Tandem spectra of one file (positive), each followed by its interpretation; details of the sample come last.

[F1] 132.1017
[58.065,897] = C3H8N+ loss of C3H6O2;[59.072,999];[60.082,328] = C3H10N+ loss of C3H4O2;[73.028,271] = C3H5O2+ loss of C3H9N;[79.941,86];[92.897,92];[105.065,46];[107.048,195];[132.102,883] = precursor
What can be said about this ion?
Composition C6H14NO2+; not identified further. Eluted at 4.4 min.
Ranked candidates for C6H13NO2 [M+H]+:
  Beta-alanine betaine, C[N+](C)(C)CCC(=O)[O-] (52%)
  not listed (48%)

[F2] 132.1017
[56.942,77];[58.065,999] = C3H8N+ loss of C3H6O2;[59.073,461];[60.079,506] = C3H10N+ loss of C3H4O2;[62.930,45];[73.029,346] = C3H5O2+ loss of C3H9N;[74.033,68];[77.039,53];[93.058,48];[104.115,37];[107.050,53];[108.078,48];[114.876,32];[132.100,668] = precursor
Which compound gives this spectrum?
Composition C6H14NO2+; not identified further. Eluted at 4.0 min.
Ranked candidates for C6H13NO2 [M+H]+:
  Beta-alanine betaine, C[N+](C)(C)CCC(=O)[O-] (52%)
  not listed (48%)

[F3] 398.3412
[67.053,9];[69.070,12] = C5H9+;[72.080,9];[93.071,14];[95.085,17] = C7H11+;[98.095,229] = C6H12N+;[99.097,22];[107.084,18] = C8H11+;[111.079,10] = C7H11O+;[119.081,12];[120.081,15] = C8H10N+;[126.126,14] = C8H16N+;[161.133,14] = C12H17+;[398.340,999] = precursor
Identity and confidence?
C27H44NO+; most likely C27H43NO as [M+H]+. No structure assigned. Eluted at 2.0 min.
Ranked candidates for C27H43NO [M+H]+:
  CC1CCC2C(C)C3C(CC4C5CCC6=CC(O)CCC6(C)C5CCC43C)N2C1 (25%)
  not listed (75%)

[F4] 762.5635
[114.092,80] = C6H12NO+;[212.066,76] = C6H15NO5P+;[551.504,999] = C35H67O4+;[552.505,391];[553.511,53];[762.564,137] = precursor
Which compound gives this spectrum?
Composition C41H81NO9P+; not identified further. Eluted at 2.8 min.

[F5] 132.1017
[51.022,64] = C4H3+ loss of C2H11NO2;[56.049,106] = C3H6N+ loss of C3H8O2;[58.064,999] = C3H8N+ loss of C3H6O2;[59.074,61];[60.081,263] = C3H10N+ loss of C3H4O2;[61.075,72];[64.928,51];[65.037,87] = C5H5+ loss of CH9NO2;[71.072,106];[73.029,88] = C3H5O2+ loss of C3H9N;[75.929,38]
What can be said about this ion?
Composition C6H14NO2+; not identified further. Eluted at 4.0 min.
Ranked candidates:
  Beta-alanine betaine, C[N+](C)(C)CCC(=O)[O-] as [M]+ (26%)
  Alanine betaine, CC(C(=O)[O-])[N+](C)(C)C as [M+H]+ (6%)
  (3-hydroxy-2-oxopropyl)-trimethylazanium, C[N+](C)(C)CC(=O)CO as [M]+ (6%)
  (2-methoxy-2-oxoethyl)-trimethylazanium, COC(=O)C[N+](C)(C)C as [M]+ (4%)
  not listed (58%)

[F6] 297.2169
[57.067,57];[85.064,40] = C5H9O+;[95.049,43] = C6H7O+;[112.074,211] = C6H10NO+;[130.067,72];[178.122,66] = C11H16NO+;[195.146,302];[196.135,157];[213.159,754] = C11H21N2O2+ loss of C5H8O;[214.160,168];[217.181,33] = C12H25O3+ loss of C4H4N2;[279.206,474] = C16H27N2O2+ loss of H2O;[280.205,94];[297.217,999] = precursor
Which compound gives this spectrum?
Composition C16H29N2O3+; not identified further. Eluted at 1.4 min.

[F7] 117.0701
[51.023,286] = C4H3+ loss of C5H6;[53.039,68] = C4H5+ loss of C5H4;[58.064,333];[63.023,348] = C5H3+ loss of C4H6;[65.038,999] = C5H5+ loss of C4H4;[66.039,67];[77.037,261] = C6H5+ loss of C3H4;[78.045,132];[87.025,37];[89.038,232] = C7H5+ loss of C2H4;[91.055,759] = C7H7+ loss of C2H2;[92.056,46];[103.055,90] = C8H7+ loss of CH2;[115.054,655]
What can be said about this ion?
Composition C9H9+; not identified further. Eluted at 1.5 min.

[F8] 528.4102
[85.100,55] = C6H13+;[89.059,145] = C4H9O2+;[99.117,32] = C7H15+;[133.084,149] = C6H13O3+;[141.163,31] = C10H21+;[177.118,50];[185.189,37] = C12H25O+;[229.214,35] = C14H29O2+;[230.219,29];[273.244,65];[371.220,40];[511.387,190] = C26H55O9+ loss of NH3;[512.390,140];[528.410,999] = precursor
Which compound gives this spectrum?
Composition C26H58NO9+; not identified further. Eluted at 2.3 min.

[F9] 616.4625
[57.070,332] = C4H9+;[71.085,553] = C5H11+;[73.063,251] = C4H9O+;[84.042,116];[85.101,458] = C6H13+;[87.044,162] = C4H7O2+;[89.060,999] = C4H9O2+;[90.064,61];[131.071,124] = C6H11O3+;[133.084,431] = C6H13O3+;[134.086,60];[161.094,77];[177.108,44];[296.933,50]
What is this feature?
C30H66NO11+; most likely C30H62O11 as [M+NH4]+. No structure assigned. Likely class: Organooxygen compounds. Eluted at 2.3 min.
Ranked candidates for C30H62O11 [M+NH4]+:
  CCCCCCCCCCOCCOCCOCCOCCOCCOCCOCCOCCOCCOCCO (46%)
  not listed (54%)

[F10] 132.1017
[58.065,899] = C3H8N+ loss of C3H6O2;[59.073,628];[60.079,93];[61.083,89];[73.029,210] = C3H5O2+ loss of C3H9N;[74.030,52];[77.038,105];[79.940,67];[89.039,50];[90.899,47];[107.047,72];[108.047,46];[117.077,34];[132.101,999] = precursor
Identity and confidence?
Composition C6H14NO2+; not identified further. Eluted at 4.3 min.
Ranked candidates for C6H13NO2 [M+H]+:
  Beta-alanine betaine, C[N+](C)(C)CCC(=O)[O-] (51%)
  not listed (49%)

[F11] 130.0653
[51.023,397] = C4H3+ loss of C5H5N;[58.064,596];[59.071,237];[65.035,129];[77.039,999] = C6H5+ loss of C3H3N;[79.052,146];[89.036,46];[103.053,45] = C8H7+ loss of HCN;[115.051,185];[127.055,48];[130.069,86]
Which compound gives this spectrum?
Composition C9H8N+; not identified further. Eluted at 1.8 min.

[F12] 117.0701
[59.073,69];[62.014,30];[63.020,31];[64.029,58];[65.037,35];[77.038,197] = C6H5+ loss of C3H4;[78.951,56];[84.939,21];[91.055,999] = C7H7+ loss of C2H2;[91.078,23];[92.057,87];[103.054,233] = C8H7+ loss of CH2;[115.055,627];[117.069,614] = precursor
Annotation?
Composition C9H9+; not identified further. Eluted at 1.5 min.

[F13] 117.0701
[50.019,136];[51.021,663] = C4H3+ loss of C5H6;[53.038,196] = C4H5+ loss of C5H4;[58.065,947];[63.025,218];[65.039,999] = C5H5+ loss of C4H4;[66.020,350];[74.016,220];[75.025,206];[77.037,975] = C6H5+ loss of C3H4;[89.037,554] = C7H5+ loss of C2H4;[91.051,721];[102.047,147];[115.054,136]
Best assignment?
Composition C9H9+; not identified further. Eluted at 1.2 min.

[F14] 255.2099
[55.057,111];[69.067,107];[91.054,433] = C7H7+;[117.073,343];[118.072,156];[128.059,360];[129.069,387] = C10H9+;[131.086,999] = C10H11+;[132.087,300];[141.067,177];[143.082,282];[155.089,218];[173.132,288] = C13H17+ loss of C6H10;[185.130,297] = C14H17+ loss of C5H10
Identity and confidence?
Composition C19H27+; not identified further. Eluted at 2.6 min.

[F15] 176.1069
[60.043,79] = C2H6NO+;[65.038,138] = C5H5+;[77.040,47] = C6H5+ loss of C5H9NO;[91.054,999] = C7H7+ loss of C4H7NO;[92.058,89];[103.055,31];[106.062,33];[115.055,401] = C9H7+ loss of C2H7NO;[117.073,102];[118.063,54]
What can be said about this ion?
Best ion formula, uncertain: C11H14NO+. Eluted at 1.5 min.

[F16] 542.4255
[85.098,29];[87.041,24];[89.058,71] = C4H9O2+;[90.066,21];[133.085,92] = C6H13O3+;[134.091,25];[177.109,42];[221.140,33];[243.233,28] = C15H31O2+;[244.230,21];[525.398,236] = C27H57O9+ loss of NH3;[526.403,52];[527.403,32];[542.426,999] = precursor
Which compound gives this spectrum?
C27H60NO9+; most likely C27H56O9 as [M+NH4]+. No structure assigned. Eluted at 2.4 min.
Ranked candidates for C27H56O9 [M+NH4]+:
  CCCCCCCCCCCOCCOCCOCCOCCOCCOCCOCCOCCO (47%)
  not listed (53%)

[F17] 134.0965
[81.936,21];[82.933,9];[86.092,27];[91.054,344] = C7H7+ loss of C2H5N;[92.058,54];[103.049,12];[107.022,55];[115.056,36];[116.058,12];[117.069,321] = C9H9+ loss of NH3;[118.082,42];[119.081,42];[134.097,999] = precursor
Which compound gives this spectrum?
Composition C9H12N+; not identified further. Eluted at 1.2 min.

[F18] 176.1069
[60.048,153];[61.048,24];[72.045,49] = C3H6NO+;[91.054,371] = C7H7+ loss of C4H7NO;[92.059,46];[115.054,91] = C9H7+ loss of C2H7NO;[116.054,26];[117.070,999] = C9H9+ loss of C2H5NO;[118.074,75];[134.095,202] = C9H12N+ loss of C2H2O;[160.072,29]
What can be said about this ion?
Composition C11H14NO+; not identified further. Eluted at 1.5 min.
Ranked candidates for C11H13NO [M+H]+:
  4-benzyl-2-methyl-4,5-dihydro-1,3-oxazole, CC1=NC(Cc2ccccc2)CO1 (13%)
  not listed (87%)

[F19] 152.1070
[51.021,100];[57.071,55] = C4H9+ loss of C5H5NO;[63.022,75] = C5H3+ loss of C4H11NO;[65.039,751] = C5H5+ loss of C4H9NO;[66.040,103];[69.069,53] = C5H9+ loss of C4H5NO;[77.045,88];[91.054,999] = C7H7+ loss of C2H7NO;[92.057,81];[111.065,71];[127.053,71]
What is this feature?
Composition C9H14NO+; not identified further. Likely class: Benzene and substituted derivatives. Eluted at 1.3 min.

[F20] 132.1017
[53.939,103];[55.932,40];[58.064,999] = C3H8N+ loss of C3H6O2;[59.073,874];[60.081,232] = C3H10N+ loss of C3H4O2;[64.924,95];[73.027,326] = C3H5O2+ loss of C3H9N;[74.058,50] = C3H8NO+ loss of C3H6O;[79.055,48] = C6H7+ loss of 2 H2O + NH3;[79.943,74];[92.898,45];[106.947,91];[107.048,105];[132.102,613] = precursor
Annotation?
Composition C6H14NO2+; not identified further. Eluted at 4.2 min.
Ranked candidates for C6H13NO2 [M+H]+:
  Beta-alanine betaine, C[N+](C)(C)CCC(=O)[O-] (51%)
  not listed (49%)

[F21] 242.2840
[57.070,999] = C4H9+;[58.075,86];[71.083,95];[99.062,33];[105.034,52];[105.069,97];[143.080,223]
Annotation?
Composition C16H36N+; not identified further. Likely class: Organonitrogen compounds. Eluted at 2.6 min.

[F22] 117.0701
[51.022,157] = C4H3+ loss of C5H6;[52.030,194];[58.065,124];[63.024,206] = C5H3+ loss of C4H6;[65.039,999] = C5H5+ loss of C4H4;[66.040,70];[74.014,70];[76.029,47];[77.038,112] = C6H5+ loss of C3H4;[89.038,130] = C7H5+ loss of C2H4;[91.054,849] = C7H7+ loss of C2H2;[102.046,65];[115.055,199];[117.071,96] = precursor
Annotation?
Composition C9H9+; not identified further. Co-elutes with F17, which gives this ion as a fragment: possibly formed in the source. Eluted at 1.2 min.

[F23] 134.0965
[53.037,67] = C4H5+ loss of C5H7N;[57.056,134];[65.040,670] = C5H5+ loss of C4H7N;[77.039,367] = C6H5+ loss of C3H7N;[81.033,89];[88.031,75];[89.037,114] = C7H5+ loss of C2H7N;[91.054,999] = C7H7+ loss of C2H5N;[92.061,123];[93.049,57];[115.056,347];[115.069,180];[118.070,68];[119.070,63]
Identity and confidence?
C9H12N+; most likely C9H11N as [M+H]+. No structure assigned. Eluted at 1.2 min.

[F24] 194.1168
[65.038,237] = C5H5+;[67.051,107];[70.064,53] = C4H8N+;[77.038,128] = C6H5+;[91.054,999] = C7H7+;[96.042,77];[98.060,96] = C5H8NO+ loss of C6H8O;[105.074,49];[107.053,50];[115.055,189] = C9H7+ loss of C2H9NO2;[117.069,98] = C9H9+ loss of C2H7NO2;[140.045,95];[167.070,108];[181.070,51]
Which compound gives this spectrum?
Composition C11H16NO2+; not identified further. Eluted at 1.7 min.

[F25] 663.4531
[301.965,10];[383.129,7];[439.194,12];[495.262,32];[496.270,6];[551.327,49] = C34H48O4P+;[552.330,27];[607.386,118] = C38H56O4P+ loss of C4H8;[608.389,34];[609.381,17];[660.408,11];[663.455,999] = precursor
Which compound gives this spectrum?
Formula C42H63O4P, ion [M+H]+. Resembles Tris(2,4-di-tert-butylphenyl)phosphate (CC(C)(C)c1ccc(OP(=O)(Oc2ccc(C(C)(C)C)cc2C(C)(C)C)Oc2ccc(C(C)(C)C)cc2C(C)(C)C)c(C(C)(C)C)c1) but not peak for peak; possibly an isomer. Eluted at 3.8 min.

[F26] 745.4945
[95.084,19];[123.120,11];[195.002,210] = C3H9NaO6P+;[343.224,10];[386.166,10];[462.252,9];[475.231,10];[537.470,18];[538.299,11];[551.488,17];[552.505,9];[573.504,12];[713.442,12];[745.496,999] = precursor
Annotation?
C38H75NaO10P+; most likely C38H75O10P as [M+Na]+. No structure assigned. Eluted at 2.7 min.

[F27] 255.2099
[83.086,34];[91.053,33];[131.084,31];[159.115,48] = C12H15+ loss of C7H12;[160.119,21];[173.131,999] = C13H17+ loss of C6H10;[174.135,182];[185.131,140] = C14H17+ loss of C5H10;[186.130,31];[255.208,96] = precursor
What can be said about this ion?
Composition C19H27+; not identified further. Eluted at 2.6 min.
Ranked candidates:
  C=C1CCCC2(C)c3ccc(C(C)C)cc3CCC12 as [M+H]+ (30%)
  18-Norabieta-8,11,13-trien-4-ol, CC(C)c1ccc2c(c1)CCC1C(C)(O)CCCC21C as [M+H-H2O]+ (28%)
  C=C1CCC(C)C2c3ccc(C(C)C)cc3CCC12 as [M+H]+ (6%)
  CC1=CCC2(C)c3ccc(C(C)C)cc3CCC2C1 as [M+H]+ (5%)
  not listed (31%)

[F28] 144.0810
[77.039,21] = C6H5+ loss of C4H5N;[91.051,25];[105.072,18];[116.048,31] = C8H6N+ loss of C2H4;[117.068,47] = C9H9+ loss of HCN;[118.061,21];[120.081,5];[144.080,999] = precursor
Best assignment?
Composition C10H10N+; not identified further. Eluted at 1.5 min.

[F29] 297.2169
[57.070,127] = C4H9+;[70.067,131];[85.067,335];[94.065,174] = C6H8N+;[111.091,204] = C6H11N2+;[112.075,999] = C6H10NO+;[114.091,92] = C6H12NO+;[129.101,281] = C6H13N2O+;[178.122,341] = C11H16NO+;[195.148,304] = C11H19N2O+;[196.132,184] = C11H18NO2+;[213.159,510] = C11H21N2O2+ loss of C5H8O;[214.163,129];[279.204,67] = C16H27N2O2+ loss of H2O
Annotation?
Composition C16H29N2O3+; not identified further. Eluted at 1.4 min.

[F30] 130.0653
[50.016,34];[51.023,501] = C4H3+ loss of C5H5N;[52.019,53] = C3H2N+ loss of C6H6;[53.039,55] = C4H5+ loss of C5H3N;[58.065,137];[58.994,28];[73.030,65];[75.023,118];[77.038,999] = C6H5+ loss of C3H3N;[78.041,178];[102.044,89];[103.052,58] = C8H7+ loss of HCN;[127.047,63]
What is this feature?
Composition C9H8N+; not identified further. Eluted at 1.3 min.

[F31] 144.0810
[51.021,161];[65.039,155] = C5H5+ loss of C5H5N;[75.020,161];[77.038,421] = C6H5+ loss of C4H5N;[89.038,589] = C7H5+ loss of C3H5N;[90.046,366];[91.054,999] = C7H7+ loss of C3H3N;[101.038,171] = C8H5+ loss of C2H5N;[115.056,592];[116.054,275];[116.064,198];[117.056,302];[128.053,114];[131.059,192]
What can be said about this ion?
Composition C10H10N+; not identified further. Eluted at 1.5 min.

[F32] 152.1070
[52.938,67];[53.037,224];[63.023,163] = C5H3+ loss of C4H11NO;[65.038,491] = C5H5+ loss of C4H9NO;[66.043,101];[68.053,185];[70.065,999] = C4H8N+ loss of C5H6O;[77.038,66] = C6H5+ loss of C3H9NO;[91.055,795] = C7H7+ loss of C2H7NO;[92.053,126];[98.085,97];[109.055,117];[110.085,98];[111.057,192]
What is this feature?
C9H14NO+; most likely C9H13NO as [M+H]+. No structure assigned. Eluted at 1.0 min.
Ranked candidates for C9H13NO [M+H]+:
  N-Benzylethanolamine, OCCNCc1ccccc1 (16%)
  not listed (84%)

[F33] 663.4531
[57.069,10];[296.783,7];[327.080,7];[439.202,14] = C26H32O4P+;[495.266,30] = C30H40O4P+;[496.263,8];[551.325,35] = C34H48O4P+;[552.323,9];[553.335,6];[607.394,118] = C38H56O4P+ loss of C4H8;[608.392,52];[609.107,6];[609.397,7];[663.455,999] = precursor
Annotation?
Level 3: C42H63O4P | [M+H]+ | Tris(2,4-di-tert-butylphenyl)phosphate or isomer | CC(C)(C)c1ccc(OP(=O)(Oc2ccc(C(C)(C)C)cc2C(C)(C)C)Oc2ccc(C(C)(C)C)cc2C(C)(C)C)c(C(C)(C)C)c1. Eluted at 3.8 min.

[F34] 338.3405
[55.021,101];[55.054,999] = C4H7+;[57.069,742] = C4H9+;[67.052,109];[69.069,646] = C5H9+;[70.073,226];[71.087,230];[81.068,142] = C6H9+;[83.085,298] = C6H11+;[93.069,186] = C7H9+;[95.084,100] = C7H11+;[97.098,79];[107.082,127];[109.097,105]
Identity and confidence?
Composition C22H44NO+; not identified further. Eluted at 3.7 min.

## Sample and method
Source: Antarctic bacteria
MS platform: Agilent QTOF
Preparation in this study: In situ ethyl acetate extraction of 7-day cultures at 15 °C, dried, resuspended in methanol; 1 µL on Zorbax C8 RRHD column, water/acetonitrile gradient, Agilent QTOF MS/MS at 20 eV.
Treatment: untreated control
Medium: GYA
Project: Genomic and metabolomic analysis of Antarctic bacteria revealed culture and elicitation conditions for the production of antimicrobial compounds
Keywords: Metabolome, Antarctic, Bacteria
